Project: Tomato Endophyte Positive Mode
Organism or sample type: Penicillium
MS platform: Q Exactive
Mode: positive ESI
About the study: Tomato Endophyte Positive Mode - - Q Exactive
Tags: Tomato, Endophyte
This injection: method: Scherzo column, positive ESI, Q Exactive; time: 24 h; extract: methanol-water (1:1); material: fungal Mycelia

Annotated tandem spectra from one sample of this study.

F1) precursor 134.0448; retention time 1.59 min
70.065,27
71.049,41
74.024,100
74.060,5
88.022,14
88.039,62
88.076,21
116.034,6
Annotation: The ion is C4H8NO4+. Likely class: Carboxylic acids and derivatives.

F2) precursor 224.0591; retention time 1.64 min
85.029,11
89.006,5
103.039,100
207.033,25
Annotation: The ion is C7H14NO5S+. Likely class: Carboxylic acids and derivatives.

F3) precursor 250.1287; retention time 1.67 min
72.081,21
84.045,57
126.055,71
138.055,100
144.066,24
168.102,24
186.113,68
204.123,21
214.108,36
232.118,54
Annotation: C10H20NO6+; most likely C10H19NO6 as [M+H]+. No structure assigned. Likely class: Organooxygen compounds.

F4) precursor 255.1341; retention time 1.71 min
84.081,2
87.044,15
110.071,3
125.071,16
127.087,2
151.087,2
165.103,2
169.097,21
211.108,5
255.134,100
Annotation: The ion is C12H19N2O4+.

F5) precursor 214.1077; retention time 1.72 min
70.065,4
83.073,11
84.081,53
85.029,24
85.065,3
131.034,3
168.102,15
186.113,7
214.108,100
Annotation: The ion is C10H16NO4+.
